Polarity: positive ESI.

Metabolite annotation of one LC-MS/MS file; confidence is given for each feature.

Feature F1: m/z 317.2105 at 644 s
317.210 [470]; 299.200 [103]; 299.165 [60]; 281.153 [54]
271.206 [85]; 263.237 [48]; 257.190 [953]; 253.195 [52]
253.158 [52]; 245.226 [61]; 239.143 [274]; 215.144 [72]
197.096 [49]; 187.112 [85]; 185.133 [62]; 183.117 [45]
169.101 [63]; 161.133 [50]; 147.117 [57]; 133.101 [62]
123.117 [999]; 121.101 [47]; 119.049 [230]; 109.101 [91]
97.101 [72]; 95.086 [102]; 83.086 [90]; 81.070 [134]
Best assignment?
Ion formula C20H29O3+; adduct and structure open. Estimated probability 0.99.
Fragment ions: m/z 317.210 C20H29O3+ (precursor); m/z 299.200 C20H27O2+ loss of H2O; m/z 271.206 C19H27O+ loss of CH2O2; m/z 257.190 C18H25O+ loss of C2H4O2; m/z 253.195 C19H25+ loss of CH2O2 + H2O; m/z 253.158 C18H21O+ loss of C2H8O2; m/z 245.226 C18H29+ loss of C2O3; m/z 239.143 C17H19O+ loss of C3H10O2; m/z 215.144 C15H19O+ loss of C5H10O2; m/z 187.112 C13H15O+ loss of C7H14O2; m/z 185.133 C14H17+ loss of C6H12O3; m/z 183.117 C14H15+ loss of C6H14O3; m/z 169.101 C13H13+ loss of C7H16O3; m/z 161.133 C12H17+ loss of C8H12O3; m/z 147.117 C11H15+ loss of C9H14O3; m/z 133.101 C10H13+ loss of C10H16O3; m/z 123.117 C9H15+ loss of C11H14O3; m/z 121.101 C9H13+ loss of C11H16O3; m/z 119.049 C8H7O+ loss of C12H22O2; m/z 109.101 C8H13+; m/z 97.101 C7H13+; m/z 95.086 C7H11+; m/z 83.086 C6H11+; m/z 81.070 C6H9+

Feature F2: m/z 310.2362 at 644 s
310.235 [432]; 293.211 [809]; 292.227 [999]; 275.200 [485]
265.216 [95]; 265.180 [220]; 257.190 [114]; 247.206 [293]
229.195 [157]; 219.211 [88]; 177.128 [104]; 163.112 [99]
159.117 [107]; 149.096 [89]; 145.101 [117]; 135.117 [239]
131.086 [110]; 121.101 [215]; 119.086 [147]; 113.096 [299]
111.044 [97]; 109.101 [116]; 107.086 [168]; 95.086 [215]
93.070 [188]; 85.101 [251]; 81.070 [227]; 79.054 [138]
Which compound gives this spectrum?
Ion formula C18H32NO3+; adduct and structure open. Estimated probability 0.99.
Fragment ions: m/z 310.235 C18H32NO3+ (precursor); m/z 293.211 C18H29O3+ loss of NH3; m/z 292.227 C18H30NO2+ loss of H2O; m/z 275.200 C18H27O2+ loss of H2O + NH3; m/z 265.216 C17H29O2+ loss of CH3NO; m/z 265.180 C16H25O3+ loss of C2H7N; m/z 257.190 C18H25O+ loss of 2 H2O + NH3; m/z 247.206 C17H27O+ loss of CH5NO2; m/z 229.195 C17H25+ loss of CH7NO3; m/z 219.211 C16H27+ loss of C2H5NO3; m/z 177.128 C12H17O+ loss of C6H15NO2; m/z 163.112 C11H15O+ loss of C7H17NO2; m/z 159.117 C12H15+ loss of C6H17NO3; m/z 149.096 C10H13O+ loss of C8H19NO2; m/z 145.101 C11H13+ loss of C7H19NO3; m/z 135.117 C10H15+ loss of C8H17NO3; m/z 131.086 C10H11+ loss of C8H21NO3; m/z 121.101 C9H13+ loss of C9H19NO3; m/z 119.086 C9H11+ loss of C9H21NO3; m/z 113.096 C7H13O+ loss of C11H19NO2; m/z 111.044 C6H7O2+ loss of C12H25NO; m/z 109.101 C8H13+; m/z 107.086 C8H11+; m/z 95.086 C7H11+; m/z 93.070 C7H9+; m/z 85.101 C6H13+; m/z 81.070 C6H9+; m/z 79.054 C6H7+

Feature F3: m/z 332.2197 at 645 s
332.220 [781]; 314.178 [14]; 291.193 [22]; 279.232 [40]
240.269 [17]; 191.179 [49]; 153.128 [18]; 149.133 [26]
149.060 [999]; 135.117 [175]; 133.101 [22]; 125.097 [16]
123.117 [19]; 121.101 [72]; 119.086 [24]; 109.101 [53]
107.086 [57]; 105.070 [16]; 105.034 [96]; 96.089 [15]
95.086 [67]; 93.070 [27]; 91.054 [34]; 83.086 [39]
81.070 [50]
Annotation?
Ion formula C18H31NNaO3+; adduct and structure open. Another ion of the same compound would help confirm this. Estimated probability 0.97.
Fragment ions: m/z 332.220 C18H31NNaO3+ (precursor); m/z 191.179 C14H23+ loss of C4H8NNaO3; m/z 149.060 C9H9O2+ loss of C9H22NNaO; m/z 135.117 C10H15+ loss of C8H16NNaO3; m/z 121.101 C9H13+; m/z 109.101 C8H13+; m/z 107.086 C8H11+; m/z 105.034 C7H5O+; m/z 95.086 C7H11+; m/z 81.070 C6H9+

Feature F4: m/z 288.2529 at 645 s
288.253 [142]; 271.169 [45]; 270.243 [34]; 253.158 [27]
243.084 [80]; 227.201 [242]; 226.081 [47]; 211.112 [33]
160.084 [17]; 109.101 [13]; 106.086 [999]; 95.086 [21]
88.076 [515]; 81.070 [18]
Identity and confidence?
Lauryl diethanolamide, CCCCCCCCCCCC(=O)N(CCO)CCO or a close isomer (C16H33NO3, [M+H]+). Class: Fatty Acyls. Estimated probability 0.98.
Fragment ions: m/z 288.253 C16H34NO3+ (precursor); m/z 227.201 C14H27O2+ loss of C2H7NO; m/z 106.086 C4H12NO2+ loss of C12H22O; m/z 88.076 C4H10NO+
Candidates for C16H33NO3 [M+H]+, with the chance of each: 0.16 Lauryl diethanolamide, CCCCCCCCCCCC(=O)N(CCO)CCO; 0.84 other

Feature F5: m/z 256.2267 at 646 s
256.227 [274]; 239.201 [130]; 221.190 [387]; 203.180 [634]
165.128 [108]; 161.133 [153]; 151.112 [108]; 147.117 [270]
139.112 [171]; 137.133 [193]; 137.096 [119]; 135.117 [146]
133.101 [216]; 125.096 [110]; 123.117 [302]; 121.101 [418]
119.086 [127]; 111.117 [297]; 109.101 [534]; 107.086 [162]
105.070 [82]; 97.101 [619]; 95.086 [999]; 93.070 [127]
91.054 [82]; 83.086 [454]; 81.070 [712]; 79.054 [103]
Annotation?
Ion formula C15H30NO2+; adduct and structure open. Estimated probability 0.99.
Fragment ions: m/z 256.227 C15H30NO2+ (precursor); m/z 239.201 C15H27O2+ loss of NH3; m/z 221.190 C15H25O+ loss of H2O + NH3; m/z 203.180 C15H23+ loss of 2 H2O + NH3; m/z 161.133 C12H17+ loss of C3H13NO2; m/z 139.112 C9H15O+ loss of C6H15NO; m/z 137.133 C10H17+ loss of C5H13NO2; m/z 137.096 C9H13O+ loss of C6H17NO; m/z 135.117 C10H15+ loss of C5H15NO2; m/z 133.101 C10H13+ loss of C5H17NO2; m/z 125.096 C8H13O+ loss of C7H17NO; m/z 123.117 C9H15+ loss of C6H15NO2; m/z 121.101 C9H13+ loss of C6H17NO2; m/z 119.086 C9H11+ loss of C6H19NO2; m/z 111.117 C8H15+ loss of C7H15NO2; m/z 109.101 C8H13+ loss of C7H17NO2; m/z 107.086 C8H11+ loss of C7H19NO2; m/z 105.070 C8H9+ loss of C7H21NO2; m/z 97.101 C7H13+ loss of C8H17NO2; m/z 95.086 C7H11+ loss of C8H19NO2; m/z 93.070 C7H9+ loss of C8H21NO2; m/z 91.054 C7H7+ loss of C8H23NO2; m/z 83.086 C6H11+ loss of C9H19NO2; m/z 81.070 C6H9+ loss of C9H21NO2; m/z 79.054 C6H7+ loss of C9H23NO2

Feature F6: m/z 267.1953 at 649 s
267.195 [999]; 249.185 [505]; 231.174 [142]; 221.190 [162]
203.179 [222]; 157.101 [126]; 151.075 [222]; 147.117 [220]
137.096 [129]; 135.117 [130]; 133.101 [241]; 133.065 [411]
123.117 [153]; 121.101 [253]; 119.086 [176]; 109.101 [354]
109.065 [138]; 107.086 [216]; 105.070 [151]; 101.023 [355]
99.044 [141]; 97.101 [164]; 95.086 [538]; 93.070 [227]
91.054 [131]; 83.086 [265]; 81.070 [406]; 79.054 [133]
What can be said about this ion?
Ion formula C16H27O3+; adduct and structure open. Estimated probability 1.00.
Fragment ions: m/z 267.195 C16H27O3+ (precursor); m/z 249.185 C16H25O2+ loss of H2O; m/z 231.174 C16H23O+ loss of 2 H2O; m/z 221.190 C15H25O+ loss of CH2O2; m/z 203.179 C15H23+ loss of CH2O2 + H2O; m/z 151.075 C9H11O2+ loss of C7H16O; m/z 147.117 C11H15+ loss of C5H12O3; m/z 137.096 C9H13O+ loss of C7H14O2; m/z 135.117 C10H15+ loss of C6H12O3; m/z 133.101 C10H13+ loss of C6H14O3; m/z 133.065 C9H9O+ loss of C7H18O2; m/z 123.117 C9H15+ loss of C7H12O3; m/z 121.101 C9H13+ loss of C7H14O3; m/z 119.086 C9H11+ loss of C7H16O3; m/z 109.101 C8H13+ loss of C8H14O3; m/z 109.065 C7H9O+ loss of C9H18O2; m/z 107.086 C8H11+ loss of C8H16O3; m/z 105.070 C8H9+ loss of C8H18O3; m/z 101.023 C4H5O3+ loss of C12H22; m/z 99.044 C5H7O2+ loss of C11H20O; m/z 97.101 C7H13+ loss of C9H14O3; m/z 95.086 C7H11+ loss of C9H16O3; m/z 93.070 C7H9+ loss of C9H18O3; m/z 91.054 C7H7+ loss of C9H20O3; m/z 83.086 C6H11+ loss of C10H16O3; m/z 81.070 C6H9+ loss of C10H18O3; m/z 79.054 C6H7+ loss of C10H20O3

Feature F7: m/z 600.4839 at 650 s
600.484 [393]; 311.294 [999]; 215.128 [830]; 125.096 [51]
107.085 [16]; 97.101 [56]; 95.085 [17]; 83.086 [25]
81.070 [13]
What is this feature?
Level 4: C34H66NO7+.
Fragment ions: m/z 600.484 C34H66NO7+ (precursor); m/z 311.294 C20H39O2+; m/z 215.128 C11H19O4+; m/z 125.096 C8H13O+; m/z 97.101 C7H13+

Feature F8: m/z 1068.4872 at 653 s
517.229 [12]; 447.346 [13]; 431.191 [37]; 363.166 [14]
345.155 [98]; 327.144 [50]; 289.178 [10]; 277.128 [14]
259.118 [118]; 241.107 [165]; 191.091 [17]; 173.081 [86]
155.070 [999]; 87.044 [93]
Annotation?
Likely formula C48H74O25 ([M+NH4]+, ion C48H78NO25+). Class: Carboxylic acids and derivatives. Estimated probability 0.90.
Fragment ions: m/z 345.155 C16H25O8+; m/z 327.144 C16H23O7+; m/z 259.118 C12H19O6+; m/z 241.107 C12H17O5+; m/z 173.081 C8H13O4+; m/z 155.070 C8H11O3+; m/z 87.044 C4H7O2+
Candidates for C48H74O25 [M+NH4]+, with the chance of each: 0.21 CC(O)CC(=O)OC(C)CC(=O)OC(C)CC(=O)OC(C)CC(=O)OC(C)CC(=O)OC(C)CC(=O)OC(C)CC(=O)OC(C)CC(=O)OC(C)CC(=O)OC(C)CC(=O)OC(C)CC(=O)OC(C)CC(=O)O (in silico); 0.79 other

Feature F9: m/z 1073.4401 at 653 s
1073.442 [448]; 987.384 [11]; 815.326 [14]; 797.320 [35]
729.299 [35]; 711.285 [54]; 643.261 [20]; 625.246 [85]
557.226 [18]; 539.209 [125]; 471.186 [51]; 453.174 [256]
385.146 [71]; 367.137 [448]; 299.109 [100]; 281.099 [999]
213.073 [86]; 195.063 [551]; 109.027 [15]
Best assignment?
Likely formula C48H74O25 ([M+Na]+, ion C48H74NaO25+). Class: Carboxylic acids and derivatives. Estimated probability 0.92.
Fragment ions: m/z 1073.442 C48H74NaO25+ (precursor); m/z 471.186 C22H31O11+; m/z 385.146 C16H26NaO9+; m/z 367.137 C16H24NaO8+; m/z 299.109 C12H20NaO7+; m/z 281.099 C12H18NaO6+; m/z 213.073 C8H14NaO5+; m/z 195.063 C8H12NaO4+
Candidates for C48H74O25 [M+Na]+, with the chance of each: 0.22 CC(O)CC(=O)OC(C)CC(=O)OC(C)CC(=O)OC(C)CC(=O)OC(C)CC(=O)OC(C)CC(=O)OC(C)CC(=O)OC(C)CC(=O)OC(C)CC(=O)OC(C)CC(=O)OC(C)CC(=O)OC(C)CC(=O)O (in silico); 0.78 other

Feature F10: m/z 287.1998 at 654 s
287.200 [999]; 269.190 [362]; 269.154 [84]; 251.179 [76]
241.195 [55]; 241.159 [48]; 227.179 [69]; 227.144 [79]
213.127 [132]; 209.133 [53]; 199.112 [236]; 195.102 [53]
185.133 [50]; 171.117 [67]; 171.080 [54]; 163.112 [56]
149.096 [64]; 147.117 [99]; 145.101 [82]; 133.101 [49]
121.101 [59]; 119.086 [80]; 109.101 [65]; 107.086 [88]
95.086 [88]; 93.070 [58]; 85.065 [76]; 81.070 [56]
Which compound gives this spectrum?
Ion formula C19H27O2+; adduct and structure open. Estimated probability 1.00.
Fragment ions: m/z 287.200 C19H27O2+ (precursor); m/z 269.190 C19H25O+ loss of H2O; m/z 251.179 C19H23+ loss of 2 H2O; m/z 241.195 C18H25+ loss of CH2O2; m/z 241.159 C17H21O+ loss of C2H6O; m/z 227.179 C17H23+ loss of C2H4O2; m/z 227.144 C16H19O+ loss of C3H8O; m/z 213.127 C15H17O+ loss of C4H10O; m/z 209.133 C16H17+ loss of C3H10O2; m/z 199.112 C14H15O+ loss of C5H12O; m/z 185.133 C14H17+ loss of C5H10O2; m/z 171.117 C13H15+ loss of C6H12O2; m/z 171.080 C12H11O+ loss of C7H16O; m/z 163.112 C11H15O+ loss of C8H12O; m/z 149.096 C10H13O+ loss of C9H14O; m/z 147.117 C11H15+ loss of C8H12O2; m/z 145.101 C11H13+ loss of C8H14O2; m/z 133.101 C10H13+ loss of C9H14O2; m/z 121.101 C9H13+ loss of C10H14O2; m/z 119.086 C9H11+ loss of C10H16O2; m/z 109.101 C8H13+ loss of C11H14O2; m/z 107.086 C8H11+ loss of C11H16O2; m/z 95.086 C7H11+ loss of C12H16O2; m/z 93.070 C7H9+ loss of C12H18O2; m/z 85.065 C5H9O+; m/z 81.070 C6H9+

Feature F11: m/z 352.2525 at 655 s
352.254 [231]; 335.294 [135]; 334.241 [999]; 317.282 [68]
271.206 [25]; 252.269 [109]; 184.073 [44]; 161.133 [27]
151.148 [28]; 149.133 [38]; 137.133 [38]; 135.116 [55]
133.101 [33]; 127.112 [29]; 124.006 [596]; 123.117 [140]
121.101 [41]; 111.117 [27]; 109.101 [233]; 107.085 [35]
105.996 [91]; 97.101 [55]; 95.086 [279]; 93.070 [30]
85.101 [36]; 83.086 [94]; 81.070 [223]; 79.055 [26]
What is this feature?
Likely formula C17H37NO4S ([M+H]+, ion C17H38NO4S+). Class: Organic sulfonic acids and derivatives. Estimated probability 0.96.
Fragment ions: m/z 352.254 C17H38NO4S+ (precursor); m/z 334.241 C17H36NO3S+ loss of H2O; m/z 252.269 C17H34N+ loss of H4O4S; m/z 135.116 C10H15+; m/z 124.006 C2H6NO3S+; m/z 123.117 C9H15+; m/z 121.101 C9H13+; m/z 109.101 C8H13+; m/z 105.996 C2H4NO2S+; m/z 97.101 C7H13+; m/z 95.086 C7H11+; m/z 83.086 C6H11+; m/z 81.070 C6H9+
Candidates for C17H37NO4S [M+H]+, with the chance of each: 0.30 Capnine, CC(C)CCCCCCCCCCCC(O)C(N)CS(=O)(=O)O; 0.08 CCCCCCCCCCCCCCC(O)C(N)CS(=O)(=O)O (in silico); 0.62 other

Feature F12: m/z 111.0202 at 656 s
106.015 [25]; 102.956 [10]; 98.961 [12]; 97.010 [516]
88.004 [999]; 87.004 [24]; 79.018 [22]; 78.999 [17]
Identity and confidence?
Unassigned.

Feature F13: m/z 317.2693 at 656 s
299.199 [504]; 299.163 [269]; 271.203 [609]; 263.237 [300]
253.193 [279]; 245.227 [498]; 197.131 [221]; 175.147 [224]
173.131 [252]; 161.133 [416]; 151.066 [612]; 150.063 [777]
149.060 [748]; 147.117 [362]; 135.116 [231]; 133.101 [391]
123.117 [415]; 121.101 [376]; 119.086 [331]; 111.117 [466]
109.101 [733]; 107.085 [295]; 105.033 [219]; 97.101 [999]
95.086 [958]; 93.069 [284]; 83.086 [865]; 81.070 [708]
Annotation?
Likely formula C18H36O4 ([M+H]+, ion C18H37O4+). Class: Fatty Acyls. Estimated probability 0.93.
Fragment ions: m/z 263.237 C18H31O+ loss of 3 H2O; m/z 245.227 C18H29+ loss of H8O4; m/z 161.133 C12H17+ loss of C6H20O4; m/z 147.117 C11H15+ loss of C7H22O4; m/z 135.116 C10H15+ loss of C8H22O4; m/z 133.101 C10H13+ loss of C8H24O4; m/z 123.117 C9H15+ loss of C9H22O4; m/z 121.101 C9H13+ loss of C9H24O4; m/z 119.086 C9H11+ loss of C9H26O4; m/z 111.117 C8H15+; m/z 109.101 C8H13+; m/z 107.085 C8H11+; m/z 97.101 C7H13+; m/z 95.086 C7H11+; m/z 93.069 C7H9+; m/z 83.086 C6H11+; m/z 81.070 C6H9+

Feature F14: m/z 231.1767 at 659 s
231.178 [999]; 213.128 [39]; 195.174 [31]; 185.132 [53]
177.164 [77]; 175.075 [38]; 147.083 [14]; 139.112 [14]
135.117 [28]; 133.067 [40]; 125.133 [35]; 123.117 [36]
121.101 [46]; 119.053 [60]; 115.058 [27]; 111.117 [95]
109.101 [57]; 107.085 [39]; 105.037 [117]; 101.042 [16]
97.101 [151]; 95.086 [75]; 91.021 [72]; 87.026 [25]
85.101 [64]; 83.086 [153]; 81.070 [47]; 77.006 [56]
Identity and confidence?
Likely formula C13H26OS ([M+H]+, ion C13H27OS+). Estimated probability 0.91.
Fragment ions: m/z 231.178 C13H27OS+ (precursor); m/z 195.174 C13H23O+ loss of H4S; m/z 177.164 C13H21+ loss of H6OS; m/z 147.083 C7H15OS+ loss of C6H12; m/z 139.112 C9H15O+ loss of C4H12S; m/z 135.117 C10H15+ loss of C3H12OS; m/z 133.067 C6H13OS+ loss of C7H14; m/z 125.133 C9H17+ loss of C4H10OS; m/z 123.117 C9H15+ loss of C4H12OS; m/z 121.101 C9H13+ loss of C4H14OS; m/z 119.053 C5H11OS+ loss of C8H16; m/z 115.058 C6H11S+ loss of C7H16O; m/z 111.117 C8H15+ loss of C5H12OS; m/z 109.101 C8H13+ loss of C5H14OS; m/z 107.085 C8H11+ loss of C5H16OS; m/z 105.037 C4H9OS+ loss of C9H18; m/z 101.042 C5H9S+ loss of C8H18O; m/z 97.101 C7H13+ loss of C6H14OS; m/z 95.086 C7H11+ loss of C6H16OS; m/z 91.021 C3H7OS+ loss of C10H20; m/z 87.026 C4H7S+ loss of C9H20O; m/z 85.101 C6H13+ loss of C7H14OS; m/z 83.086 C6H11+ loss of C7H16OS; m/z 81.070 C6H9+ loss of C7H18OS; m/z 77.006 C2H5OS+ loss of C11H22

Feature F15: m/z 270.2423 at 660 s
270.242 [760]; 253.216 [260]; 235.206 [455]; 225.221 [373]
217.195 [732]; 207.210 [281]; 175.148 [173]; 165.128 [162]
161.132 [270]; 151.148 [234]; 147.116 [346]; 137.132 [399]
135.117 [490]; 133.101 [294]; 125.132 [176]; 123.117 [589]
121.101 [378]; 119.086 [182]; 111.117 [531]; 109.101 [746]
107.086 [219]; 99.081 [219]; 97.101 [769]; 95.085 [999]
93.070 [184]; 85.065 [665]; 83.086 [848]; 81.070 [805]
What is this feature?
Ion formula C16H32NO2+; adduct and structure open. Estimated probability 0.99.
Fragment ions: m/z 270.242 C16H32NO2+ (precursor); m/z 253.216 C16H29O2+ loss of NH3; m/z 235.206 C16H27O+ loss of H2O + NH3; m/z 225.221 C15H29O+ loss of CH3NO; m/z 217.195 C16H25+ loss of 2 H2O + NH3; m/z 207.210 C15H27+ loss of CH5NO2; m/z 175.148 C13H19+ loss of C3H13NO2; m/z 151.148 C11H19+ loss of C5H13NO2; m/z 147.116 C11H15+ loss of C5H17NO2; m/z 137.132 C10H17+ loss of C6H15NO2; m/z 135.117 C10H15+ loss of C6H17NO2; m/z 133.101 C10H13+ loss of C6H19NO2; m/z 125.132 C9H17+ loss of C7H15NO2; m/z 123.117 C9H15+ loss of C7H17NO2; m/z 121.101 C9H13+ loss of C7H19NO2; m/z 119.086 C9H11+ loss of C7H21NO2; m/z 111.117 C8H15+ loss of C8H17NO2; m/z 109.101 C8H13+ loss of C8H19NO2; m/z 107.086 C8H11+ loss of C8H21NO2; m/z 99.081 C6H11O+ loss of C10H21NO; m/z 97.101 C7H13+ loss of C9H19NO2; m/z 95.085 C7H11+ loss of C9H21NO2; m/z 93.070 C7H9+ loss of C9H23NO2; m/z 85.065 C5H9O+ loss of C11H23NO; m/z 83.086 C6H11+ loss of C10H21NO2; m/z 81.070 C6H9+ loss of C10H23NO2

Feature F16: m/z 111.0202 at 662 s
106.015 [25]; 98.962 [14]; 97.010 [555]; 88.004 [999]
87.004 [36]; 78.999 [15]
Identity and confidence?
Unassigned.

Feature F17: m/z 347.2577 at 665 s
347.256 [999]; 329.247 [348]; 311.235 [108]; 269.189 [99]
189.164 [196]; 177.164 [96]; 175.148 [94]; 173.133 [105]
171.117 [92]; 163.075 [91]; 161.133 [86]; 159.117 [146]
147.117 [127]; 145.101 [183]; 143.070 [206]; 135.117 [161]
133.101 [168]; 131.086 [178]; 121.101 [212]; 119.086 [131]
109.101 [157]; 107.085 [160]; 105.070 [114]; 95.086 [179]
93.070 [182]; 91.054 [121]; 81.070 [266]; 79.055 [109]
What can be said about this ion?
Ion formula C22H35O3+; adduct and structure open. Estimated probability 1.00.
Fragment ions: m/z 347.256 C22H35O3+ (precursor); m/z 329.247 C22H33O2+ loss of H2O; m/z 269.189 C19H25O+ loss of C3H10O2; m/z 189.164 C14H21+ loss of C8H14O3; m/z 177.164 C13H21+ loss of C9H14O3; m/z 175.148 C13H19+ loss of C9H16O3; m/z 173.133 C13H17+ loss of C9H18O3; m/z 171.117 C13H15+ loss of C9H20O3; m/z 163.075 C10H11O2+ loss of C12H24O; m/z 161.133 C12H17+ loss of C10H18O3; m/z 159.117 C12H15+ loss of C10H20O3; m/z 147.117 C11H15+; m/z 145.101 C11H13+; m/z 143.070 C7H11O3+; m/z 135.117 C10H15+; m/z 133.101 C10H13+; m/z 131.086 C10H11+; m/z 121.101 C9H13+; m/z 119.086 C9H11+; m/z 109.101 C8H13+; m/z 107.085 C8H11+; m/z 105.070 C8H9+; m/z 95.086 C7H11+; m/z 93.070 C7H9+; m/z 91.054 C7H7+; m/z 81.070 C6H9+; m/z 79.055 C6H7+

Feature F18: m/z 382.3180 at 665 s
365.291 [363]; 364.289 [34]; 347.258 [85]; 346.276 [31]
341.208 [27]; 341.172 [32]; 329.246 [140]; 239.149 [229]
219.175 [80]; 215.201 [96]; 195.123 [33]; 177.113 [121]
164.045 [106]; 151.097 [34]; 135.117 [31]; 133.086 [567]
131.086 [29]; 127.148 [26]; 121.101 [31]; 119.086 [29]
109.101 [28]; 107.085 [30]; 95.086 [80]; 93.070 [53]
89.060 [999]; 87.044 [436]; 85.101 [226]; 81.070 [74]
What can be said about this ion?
Likely formula C19H40O6 ([M+NH4]+, ion C19H44NO6+). Class: Organooxygen compounds. Estimated probability 0.95.
Fragment ions: m/z 365.291 C19H41O6+ loss of NH3; m/z 239.149 C10H23O6+ loss of C9H21N; m/z 177.113 C8H17O4+; m/z 133.086 C6H13O3+; m/z 95.086 C7H11+; m/z 93.070 C7H9+; m/z 89.060 C4H9O2+; m/z 87.044 C4H7O2+; m/z 85.101 C6H13+; m/z 81.070 C6H9+
Candidates for C19H40O6 [M+NH4]+, with the chance of each: 0.30 3,6,9,12,15-Pentaoxatetracosan-1-ol, CCCCCCCCCOCCOCCOCCOCCOCCO; 0.05 CC(C)CCCCCCOCCOCCOCCOCCOCCO; 0.03 CCCCCC(C)CCOCCOCCOCCOCCOCCO; 0.62 other

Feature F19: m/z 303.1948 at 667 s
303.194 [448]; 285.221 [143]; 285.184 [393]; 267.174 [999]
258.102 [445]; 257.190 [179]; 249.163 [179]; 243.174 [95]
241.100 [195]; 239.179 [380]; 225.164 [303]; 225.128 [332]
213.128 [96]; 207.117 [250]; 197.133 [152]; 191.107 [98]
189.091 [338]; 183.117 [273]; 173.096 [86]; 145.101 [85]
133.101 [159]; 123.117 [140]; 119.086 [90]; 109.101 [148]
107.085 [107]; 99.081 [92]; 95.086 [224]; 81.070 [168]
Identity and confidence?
Ion formula C19H27O3+; adduct and structure open. Estimated probability 1.00.
Fragment ions: m/z 303.194 C19H27O3+ (precursor); m/z 285.184 C19H25O2+ loss of H2O; m/z 267.174 C19H23O+ loss of 2 H2O; m/z 257.190 C18H25O+ loss of CH2O2; m/z 249.163 C19H21+ loss of 3 H2O; m/z 243.174 C17H23O+ loss of C2H4O2; m/z 239.179 C18H23+ loss of CH2O2 + H2O; m/z 225.164 C17H21+ loss of C2H6O3; m/z 225.128 C16H17O+ loss of C3H10O2; m/z 213.128 C15H17O+ loss of C4H10O2; m/z 207.117 C16H15+ loss of C3H12O3; m/z 197.133 C15H17+ loss of C4H10O3; m/z 191.107 C12H15O2+ loss of C7H12O; m/z 189.091 C12H13O2+ loss of C7H14O; m/z 183.117 C14H15+ loss of C5H12O3; m/z 173.096 C12H13O+ loss of C7H14O2; m/z 145.101 C11H13+ loss of C8H14O3; m/z 133.101 C10H13+ loss of C9H14O3; m/z 123.117 C9H15+ loss of C10H12O3; m/z 119.086 C9H11+ loss of C10H16O3; m/z 109.101 C8H13+ loss of C11H14O3; m/z 107.085 C8H11+ loss of C11H16O3; m/z 99.081 C6H11O+; m/z 95.086 C7H11+; m/z 81.070 C6H9+

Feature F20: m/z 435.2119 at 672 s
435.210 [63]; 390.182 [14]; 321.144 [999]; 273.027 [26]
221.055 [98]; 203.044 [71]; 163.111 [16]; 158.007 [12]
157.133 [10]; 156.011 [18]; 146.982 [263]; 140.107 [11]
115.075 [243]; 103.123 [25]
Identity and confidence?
Likely formula C18H37O8P ([M+Na]+, ion C18H37NaO8P+). Class: Organic phosphoric acids and derivatives. Estimated probability 0.98.
Fragment ions: m/z 435.210 C18H37NaO8P+ (precursor); m/z 321.144 C12H27NaO6P+ loss of C6H10O2; m/z 221.055 C6H15NaO5P+; m/z 203.044 C6H13NaO4P+; m/z 146.982 C2H5NaO4P+; m/z 115.075 C6H11O2+
Candidates for C18H37O8P [M+Na]+, with the chance of each: 0.11 bis(2-butoxyethyl) 2-(4-oxobutoxy)ethyl phosphate, CCCCOCCOP(=O)(OCCOCCCC)OCCOCCCC=O; 0.08 CCCCOCCOP(=O)(OCCOCCCC)OCCOC(=O)CCC (in silico); 0.03 CCCCOCCOP(=O)(OCCOCCCC)OCCOC(=O)C(C)C (in silico); 0.78 other
